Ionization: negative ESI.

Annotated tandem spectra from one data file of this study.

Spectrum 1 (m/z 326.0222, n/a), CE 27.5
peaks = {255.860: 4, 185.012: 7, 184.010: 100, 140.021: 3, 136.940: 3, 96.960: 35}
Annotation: No confident match or formula.

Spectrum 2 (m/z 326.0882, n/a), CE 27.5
peaks = {326.088: (29, "precursor"), 165.039: 4, 164.035: (89, "C8H6NO3-"), 163.028: 5, 138.028: 4, 137.025: (100, "C7H5O3-"), 109.030: (7, "C6H5O2-")}
Annotation: Likely formula C14H17NO8 ([M-H]-, ion C14H16NO8-). Confidence 1.00.

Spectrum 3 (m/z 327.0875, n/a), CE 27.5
peaks = {327.087: (100, "precursor"), 309.077: (5, "C18H13O5- loss of H2O"), 283.098: (14, "C17H15O4- loss of CO2"), 265.087: (18, "C17H13O3- loss of CH2O3"), 237.092: (11, "C16H13O2- loss of C2H2O4"), 211.077: (5, "C14H11O2-"), 163.040: (14, "C9H7O3-"), 145.029: (3, "C9H5O2-"), 143.050: (17, "C10H7O-"), 133.030: (3, "C8H5O2-"), 131.051: (5, "C9H7O-"), 119.050: (27, "C8H7O-"), 96.993: (5, "C4HO3-"), 93.035: (25, "C6H5O-")}
Annotation: Composition C18H15O6-; not identified further. Confidence 1.00.

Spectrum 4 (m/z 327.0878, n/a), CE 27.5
peaks = {327.088: (100, "precursor"), 309.078: (4, "C18H13O5- loss of H2O"), 283.098: (21, "C17H15O4- loss of CO2"), 265.087: (17, "C17H13O3- loss of CH2O3"), 237.092: (11, "C16H13O2- loss of C2H2O4"), 235.077: (4, "C16H11O2- loss of C2H4O4"), 211.077: (5, "C14H11O2-"), 163.040: (29, "C9H7O3-"), 145.029: (3, "C9H5O2-"), 143.050: (16, "C10H7O-"), 131.050: (4, "C9H7O-"), 119.050: (43, "C8H7O-"), 96.993: (5, "C4HO3-"), 93.035: (23, "C6H5O-")}
Annotation: Composition C18H15O6-; not identified further. Confidence 1.00.

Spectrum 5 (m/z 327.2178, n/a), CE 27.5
peaks = {327.218: (100, "precursor"), 291.198: (4, "C18H27O3- loss of 2 H2O"), 239.129: (2, "C13H19O4- loss of C5H12O"), 229.145: (18, "C12H21O4- loss of C6H10O"), 221.119: 5, 212.138: 2, 211.134: (34, "C12H19O3-"), 209.119: (3, "C12H17O3-"), 185.118: (2, "C10H17O3-"), 183.139: (6, "C11H19O2-"), 171.103: (10, "C9H15O3-"), 127.113: (3, "C8H15O-"), 97.066: (7, "C6H9O-"), 85.029: (5, "C4H5O2-")}
Annotation: Lipid FA 18:2;O3 (C18H32O5, [M-H]-), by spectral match.

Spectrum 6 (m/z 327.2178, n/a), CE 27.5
peaks = {327.218: (100, "precursor"), 309.207: (7, "C18H29O4- loss of H2O"), 291.195: 3, 225.150: (3, "C13H21O3-"), 211.134: (3, "C12H19O3-"), 209.119: (15, "C12H17O3-"), 199.134: (4, "C11H19O3-"), 197.118: (36, "C11H17O3-"), 185.119: (14, "C10H17O3-"), 141.092: (3, "C8H13O2-"), 129.092: (7, "C7H13O2-"), 127.077: (3, "C7H11O2-"), 111.082: (5, "C7H11O-"), 59.014: (6, "C2H3O2-")}
Annotation: Likely formula C18H32O5 ([M-H]-, ion C18H31O5-). Confidence 0.96.

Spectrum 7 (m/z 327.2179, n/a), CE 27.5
peaks = {327.218: (100, "precursor"), 291.196: (4, "C18H27O3- loss of 2 H2O"), 239.130: (4, "C13H19O4- loss of C5H12O"), 229.144: (19, "C12H21O4- loss of C6H10O"), 221.118: 5, 211.134: (24, "C12H19O3-"), 209.118: (2, "C12H17O3-"), 185.118: (2, "C10H17O3-"), 183.139: (4, "C11H19O2-"), 171.103: (10, "C9H15O3-"), 127.113: (2, "C8H15O-"), 97.066: (6, "C6H9O-"), 85.029: (5, "C4H5O2-"), 57.034: (3, "C3H5O-")}
Annotation: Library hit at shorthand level: FA 18:2;O3 | C18H32O5 | [M-H]-.

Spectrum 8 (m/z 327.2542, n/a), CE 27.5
peaks = {327.254: (100, "precursor"), 310.246: 3, 309.244: (25, "C19H33O3- loss of H2O"), 266.257: 4, 265.254: (65, "C18H33O- loss of CH2O3")}
Annotation: Likely formula C19H36O4 ([M-H]-, ion C19H35O4-). Likely class: Fatty Acyls. Confidence 0.99.
Structure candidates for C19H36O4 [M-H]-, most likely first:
Nonadecandioic acid, O=C(O)CCCCCCCCCCCCCCCCCC(=O)O: 45%
4-propan-2-ylhexadecanedioic acid, CC(C)C(CCCCCCCCCCCC(=O)O)CCC(=O)O: 4%
not listed: 51%

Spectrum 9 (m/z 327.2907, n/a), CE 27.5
peaks = {327.290: (49, "precursor"), 188.060: 4, 163.979: 4, 59.014: (100, "C2H3O2-")}
Annotation: Composition C20H39O3-; not identified further. Confidence 0.96.

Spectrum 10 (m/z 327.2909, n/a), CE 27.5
peaks = {327.291: (100, "precursor"), 282.288: 6, 281.285: (56, "C19H37O- loss of CH2O2"), 279.269: (4, "C19H35O- loss of CH4O2")}
Annotation: Composition C20H39O3-; not identified further. Confidence 1.00.

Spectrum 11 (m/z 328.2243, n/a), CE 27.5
peaks = {328.224: (100, "precursor"), 284.234: (19, "C15H30N3O2- loss of CO2"), 242.189: 3, 197.130: (11, "C10H17N2O2-"), 185.166: (21, "C10H21N2O-"), 171.151: (9, "C9H19N2O-"), 169.135: (6, "C9H17N2O-"), 167.119: (4, "C9H15N2O-"), 130.087: (99, "C6H12NO2-"), 116.072: (29, "C5H10NO2-"), 115.088: (12, "C5H11N2O-")}
Annotation: Likely formula C16H31N3O4 ([M-H]-, ion C16H30N3O4-). Confidence 0.98.
Structure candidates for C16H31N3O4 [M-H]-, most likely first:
Val-Val-Ile, CCC(C)C(NC(=O)C(NC(=O)C(N)C(C)C)C(C)C)C(=O)O: 10%
Val-Val-Leu, CC(C)CC(NC(=O)C(NC(=O)C(N)C(C)C)C(C)C)C(=O)O: 9%
not listed: 81%

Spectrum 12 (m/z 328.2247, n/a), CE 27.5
peaks = {328.224: (83, "precursor"), 284.235: (16, "C15H30N3O2- loss of CO2"), 284.103: 5, 266.092: 4, 211.145: (11, "C11H19N2O2-"), 183.151: (4, "C10H19N2O-"), 181.135: 4, 171.150: (28, "C9H19N2O-"), 163.041: 4, 129.104: (8, "C6H13N2O-"), 120.054: 6, 119.051: (9, "C8H7O-"), 116.072: (100, "C5H10NO2-"), 93.035: (4, "C6H5O-")}
Annotation: Likely formula C16H31N3O4 ([M-H]-, ion C16H30N3O4-). Confidence 0.93.

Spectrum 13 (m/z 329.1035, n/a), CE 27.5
peaks = {329.103: (43, "precursor"), 255.066: (5, "C15H11O4- loss of C3H6O2"), 242.059: (11, "C14H10O4-•"), 219.066: (32, "C12H11O4-"), 207.066: 3, 188.046: 3, 187.040: (33, "C11H7O3-"), 175.040: 4, 161.061: (12, "C10H9O2-"), 159.045: (6, "C10H7O2-"), 147.046: (4, "C9H7O2-"), 146.038: 4, 109.030: (100, "C6H5O2-"), 108.022: 6}
Annotation: Composition C18H17O6-; not identified further. Confidence 0.99.

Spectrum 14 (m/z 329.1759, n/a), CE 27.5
peaks = {329.176: (95, "precursor"), 315.156: 9, 314.153: (100, "C19H22O4-•"), 313.145: (7, "C19H21O4- loss of CH4")}
Annotation: Likely formula C20H26O4 ([M-H]-, ion C20H25O4-). Confidence 0.99.

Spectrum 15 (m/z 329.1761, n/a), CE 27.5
peaks = {329.176: (100, "precursor"), 314.152: (2, "C19H22O4-•"), 313.145: (2, "C19H21O4- loss of CH4"), 299.129: (4, "C18H19O4- loss of C2H6"), 297.149: 1, 249.150: (2, "C15H21O3- loss of C5H4O"), 243.103: (7, "C15H15O3- loss of C5H10O"), 231.102: 2, 230.095: (2, "C14H14O3-•"), 229.087: (2, "C14H13O3-"), 217.086: 3, 201.113: (1, "C10H17O4-"), 87.009: (4, "C3H3O3-"), 59.014: (1, "C2H3O2-")}
Annotation: Likely formula C20H26O4 ([M-H]-, ion C20H25O4-). Confidence 0.96.
Structure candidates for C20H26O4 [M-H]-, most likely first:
CC(C)c1cc2c(c(O)c1O)C1(C)CCC(=O)C(C)(C)C1CC2=O: 8%
14-deoxycoleon U, CC(C)c1cc2c(c(O)c1O)C1(C)CCCC(C)(C)C1=C(O)C2=O: 4%
not listed: 88%

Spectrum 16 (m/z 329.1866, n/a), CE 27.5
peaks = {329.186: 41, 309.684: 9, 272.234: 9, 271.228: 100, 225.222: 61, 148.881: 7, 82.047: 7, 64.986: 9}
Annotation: No confident match or formula.

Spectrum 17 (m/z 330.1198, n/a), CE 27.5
peaks = {330.119: (29, "precursor"), 312.109: (41, "C14H18NO7- loss of H2O"), 176.072: (7, "C10H10NO2-"), 169.051: (9, "C8H9O4-"), 152.072: (7, "C8H10NO2-"), 151.040: (26, "C8H7O3-"), 150.056: (100, "C8H8NO2-"), 136.077: (16, "C8H10NO-"), 130.087: (24, "C6H12NO2-"), 123.046: (8, "C7H7O2-"), 122.061: (48, "C7H8NO-"), 87.009: (16, "C3H3O3-"), 71.014: (10, "C3H3O2-"), 59.014: (12, "C2H3O2-")}
Annotation: Likely formula C14H21NO8 ([M-H]-, ion C14H20NO8-). Confidence 0.95.
Structure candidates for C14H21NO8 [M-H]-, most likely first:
Pyridoxine + O-Hex, Cc1ncc(COC2OC(CO)C(O)C(O)C2O)c(CO)c1O: 26%
Cc1ncc(COC2(CO)OC(CO)C(O)C2O)c(CO)c1O: 12%
Cc1ncc(COCC2OC(O)C(O)C(O)C2O)c(CO)c1O: 7%
not listed: 55%

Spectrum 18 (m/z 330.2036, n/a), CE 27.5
peaks = {330.203: (13, "precursor"), 287.181: 6, 286.177: (100, "C13H24N3O4- loss of C2H4O"), 242.188: (24, "C12H24N3O2- loss of C3H4O3"), 185.166: (8, "C10H21N2O-"), 168.030: (7, "C7H6NO4-"), 155.083: (23, "C7H11N2O2-"), 143.119: (35, "C7H15N2O-"), 130.088: (93, "C6H12NO2-"), 129.104: (8, "C6H13N2O-"), 125.072: (9, "C6H9N2O-"), 116.072: (8, "C5H10NO2-"), 69.082: 6, 59.014: (14, "C2H3O2-")}
Annotation: Likely formula C15H29N3O5 ([M-H]-, ion C15H28N3O5-). Confidence 0.95.
Structure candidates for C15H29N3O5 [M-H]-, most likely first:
Val-Thr-Ile, CCC(C)C(NC(=O)C(NC(=O)C(N)C(C)C)C(C)O)C(=O)O: 12%
Val-Thr-Leu, CC(C)CC(NC(=O)C(NC(=O)C(N)C(C)C)C(C)O)C(=O)O: 7%
not listed: 81%

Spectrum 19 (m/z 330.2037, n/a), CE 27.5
peaks = {330.203: (84, "precursor"), 287.180: 5, 286.177: (76, "C13H24N3O4- loss of C2H4O"), 242.188: (29, "C12H24N3O2- loss of C3H4O3"), 229.156: (6, "C11H21N2O3-"), 199.108: 5, 185.166: (57, "C10H21N2O-"), 169.098: (12, "C8H13N2O2-"), 155.083: (9, "C7H11N2O2-"), 139.088: 4, 130.088: (100, "C6H12NO2-"), 129.104: (16, "C6H13N2O-"), 116.072: (51, "C5H10NO2-"), 73.041: (15, "C2H5N2O-")}
Annotation: Likely formula C15H29N3O5 ([M-H]-, ion C15H28N3O5-). Confidence 0.98.

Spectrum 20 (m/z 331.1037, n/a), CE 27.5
peaks = {271.046: (11, "C11H11O8- loss of C3H8O"), 169.050: (8, "C8H9O4-"), 168.043: (52, "C8H8O4-•"), 167.035: (11, "C8H7O4-"), 155.035: (7, "C7H7O4-"), 153.020: (100, "C7H5O4-"), 151.040: (10, "C8H7O3-"), 141.020: (7, "C6H5O4-"), 137.996: 9, 125.024: (8, "C6H5O3-"), 110.001: 7, 99.009: (13, "C4H3O3-"), 84.009: 7, 74.025: 5}
Annotation: Composition C14H19O9-; not identified further. Confidence 1.00.

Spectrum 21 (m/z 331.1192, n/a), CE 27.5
peaks = {331.122: (14, "precursor"), 287.129: (40, "C17H19O4- loss of CO2"), 243.139: (63, "C16H19O2- loss of C2O4"), 224.954: 9, 219.834: 7, 215.144: (11, "C15H19O-"), 193.051: (7, "C10H9O4-"), 173.061: (100, "C11H9O2-"), 145.066: (35, "C10H9O-"), 145.030: (22, "C9H5O2-"), 117.034: (8, "C8H5O-"), 111.009: (18, "C5H3O3-"), 99.009: (43, "C4H3O3-"), 59.014: (30, "C2H3O2-")}
Annotation: Tentative composition C18H19O6-. Confidence 0.80.

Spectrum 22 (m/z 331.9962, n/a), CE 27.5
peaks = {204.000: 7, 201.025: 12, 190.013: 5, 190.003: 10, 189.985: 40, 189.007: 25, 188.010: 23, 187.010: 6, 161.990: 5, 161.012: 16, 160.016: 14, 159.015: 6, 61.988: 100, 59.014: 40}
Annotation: Unassigned.

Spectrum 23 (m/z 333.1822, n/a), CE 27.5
peaks = {333.182: (18, "precursor"), 301.156: (56, "C17H21N2O3- loss of CH4O"), 259.145: (24, "C15H19N2O2- loss of C3H6O2"), 257.166: (42, "C16H21N2O- loss of C2H4O3"), 242.119: (89, "C15H16NO2- loss of C3H9NO2"), 215.156: (19, "C14H19N2-"), 174.056: (22, "C10H8NO2-"), 171.114: (46, "C8H15N2O2-"), 139.088: (17, "C7H11N2O-"), 129.104: (32, "C6H13N2O-"), 123.093: (26, "C7H11N2-"), 118.066: (16, "C8H8N-"), 116.051: (94, "C8H6N-"), 58.030: (100, "C2H4NO-")}
Annotation: Composition C18H25N2O4-; not identified further. Likely class: Carboxylic acids and derivatives. Confidence 1.00.

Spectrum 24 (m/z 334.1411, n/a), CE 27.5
peaks = {334.141: (92, "precursor"), 186.088: (22, "C7H12N3O3-"), 177.103: (9, "C10H13N2O-"), 169.062: (22, "C7H9N2O3-"), 164.072: (100, "C9H10NO2-"), 147.045: (31, "C9H7O2-"), 144.078: (14, "C5H10N3O2-"), 141.067: (9, "C6H9N2O2-"), 127.051: (70, "C5H7N2O2-"), 115.051: (57, "C4H7N2O2-"), 97.041: (13, "C4H5N2O-"), 73.041: (50, "C2H5N2O-"), 70.030: (8, "C3H4NO-"), 58.030: (12, "C2H4NO-")}
Annotation: Composition C16H20N3O5-; not identified further. Confidence 1.00.

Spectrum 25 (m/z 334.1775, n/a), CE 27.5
peaks = {334.177: (100, "precursor"), 290.188: (9, "C16H24N3O2- loss of CO2"), 233.166: (12, "C14H21N2O-"), 216.139: (6, "C14H18NO-"), 186.125: (53, "C8H16N3O2-"), 169.098: (16, "C8H13N2O2-"), 168.114: (6, "C8H14N3O-"), 164.072: (57, "C9H10NO2-"), 147.045: (24, "C9H7O2-"), 130.087: (23, "C6H12NO2-"), 129.104: (19, "C6H13N2O-"), 83.025: (7, "C3H3N2O-"), 73.041: (29, "C2H5N2O-"), 69.021: 6}
Annotation: Composition C17H24N3O4-; not identified further. Confidence 1.00.

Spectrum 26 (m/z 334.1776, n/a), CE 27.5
peaks = {334.177: (69, "precursor"), 217.098: (21, "C12H13N2O2-"), 202.124: (29, "C13H16NO-"), 164.072: (14, "C9H10NO2-"), 147.045: (4, "C9H7O2-"), 127.052: (7, "C5H7N2O2-"), 116.072: (100, "C5H10NO2-"), 115.052: (7, "C4H7N2O2-"), 97.041: (10, "C4H5N2O-"), 87.056: (55, "C3H7N2O-"), 74.025: (6, "C2H4NO2-"), 73.041: (7, "C2H5N2O-"), 70.030: 3, 59.014: 4}
Annotation: Composition C17H24N3O4-; not identified further. Confidence 1.00.

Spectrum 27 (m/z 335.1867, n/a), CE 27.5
peaks = {335.188: (14, "precursor"), 291.198: (15, "C18H27O3- loss of CO2"), 273.186: (29, "C18H25O2- loss of CH2O3"), 264.137: 6, 263.202: (6, "C17H27O2- loss of C2O3"), 248.211: 6, 247.207: (83, "C17H27O- loss of C2O4"), 246.127: (14, "C15H18O3-•"), 231.175: (29, "C16H23O-"), 231.103: (6, "C14H15O3-"), 193.160: (5, "C13H21O-"), 191.145: (8, "C13H19O-"), 125.097: (8, "C8H13O-"), 87.045: (100, "C4H7O2-")}
Annotation: Likely formula C19H28O5 ([M-H]-, ion C19H27O5-). Confidence 0.99.

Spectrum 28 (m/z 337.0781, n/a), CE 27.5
peaks = {337.078: (100, "precursor"), 277.057: (22, "C10H13O9- loss of C2H4O2"), 183.015: 3, 174.017: (21, "C6H6O6-•"), 157.014: (6, "C6H5O5-"), 127.004: (3, "C5H3O4-"), 115.004: (8, "C4H3O4-"), 113.996: (19, "C4H2O4-•"), 113.025: (6, "C5H5O3-"), 99.009: (5, "C4H3O3-"), 87.009: (4, "C3H3O3-"), 85.030: (7, "C4H5O2-"), 71.014: (3, "C3H3O2-"), 68.998: (3, "C3HO2-")}
Annotation: Putatively ascorbyl glucoside (C12H18O11, [M-H]-): OC1C(OC2=C(O)C(C(O)CO)OC2=O)OC(CO)C(O)C1O Stereochemistry is not determined.

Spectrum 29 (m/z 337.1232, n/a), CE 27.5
peaks = {337.123: (100, "precursor"), 293.134: (9, "C15H21N2O2S- loss of CO2"), 251.123: (7, "C13H19N2OS- loss of C3H2O3"), 203.119: (9, "C12H15N2O-"), 189.071: 34, 172.044: (11, "C7H10NO2S-"), 164.072: (77, "C9H10NO2-"), 147.045: (33, "C9H7O2-"), 141.067: (31, "C6H9N2O2-"), 99.057: (30, "C4H7N2O-"), 98.061: (9, "C5H8NO-"), 96.009: (38, "C4H2NO2-"), 72.009: (7, "C2H2NO2-"), 58.030: (10, "C2H4NO-")}
Annotation: Composition C16H21N2O4S-; not identified further. Confidence 1.00.

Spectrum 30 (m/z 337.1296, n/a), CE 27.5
peaks = {337.130: (6, "precursor"), 293.140: (14, "C16H21O5- loss of CO2"), 249.150: (19, "C15H21O3- loss of C2O4"), 205.160: (51, "C14H21O-"), 187.149: (9, "C14H19-"), 152.116: 4, 151.113: (89, "C10H15O-"), 135.118: (16, "C10H15-"), 133.103: (6, "C10H13-"), 96.960: 6, 85.030: (5, "C4H5O2-"), 83.050: (44, "C5H7O-"), 59.014: (8, "C2H3O2-"), 57.034: (100, "C3H5O-")}
Annotation: Likely formula C17H22O7 ([M-H]-, ion C17H21O7-). Confidence 0.94.

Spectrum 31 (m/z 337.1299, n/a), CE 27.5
peaks = {337.129: (10, "precursor"), 293.140: (15, "C16H21O5- loss of CO2"), 249.150: (32, "C15H21O3- loss of C2O4"), 205.160: (46, "C14H21O-"), 195.103: (7, "C11H15O3-"), 187.149: (8, "C14H19-"), 151.113: (100, "C10H15O-"), 137.097: (10, "C9H13O-"), 135.118: (13, "C10H15-"), 133.102: (6, "C10H13-"), 85.030: (9, "C4H5O2-"), 83.050: (53, "C5H7O-"), 59.014: (7, "C2H3O2-"), 57.035: (79, "C3H5O-")}
Annotation: Likely formula C17H22O7 ([M-H]-, ion C17H21O7-). Confidence 0.94.

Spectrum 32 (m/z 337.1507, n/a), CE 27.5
peaks = {337.151: (95, "precursor"), 277.003: 9, 237.041: 9, 161.024: (5, "C9H5O3-"), 149.061: (19, "C9H9O2-"), 119.035: (26, "C4H7O4-"), 115.004: (5, "C4H3O4-"), 113.025: (19, "C5H5O3-"), 101.025: (33, "C4H5O3-"), 89.025: (54, "C3H5O3-"), 85.030: (11, "C4H5O2-"), 72.993: (5, "C2HO3-"), 71.014: (52, "C3H3O2-"), 59.014: (100, "C2H3O2-")}
Annotation: Composition C14H25O9-; not identified further. Confidence 1.00.

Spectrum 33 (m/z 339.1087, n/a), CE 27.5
peaks = {175.025: (12, "C6H7O6-"), 163.077: (37, "C10H11O2-"), 148.053: (100, "C9H8O2-•"), 117.020: (13, "C4H5O4-"), 113.025: (96, "C5H5O3-"), 99.009: (34, "C4H3O3-"), 95.014: (17, "C5H3O2-"), 89.024: (11, "C3H5O3-"), 87.009: (20, "C3H3O3-"), 85.030: (66, "C4H5O2-"), 75.009: (26, "C2H3O3-"), 71.014: (38, "C3H3O2-"), 69.072: 10, 59.014: (44, "C2H3O2-")}
Annotation: Likely formula C16H20O8 ([M-H]-, ion C16H19O8-). Confidence 0.97.
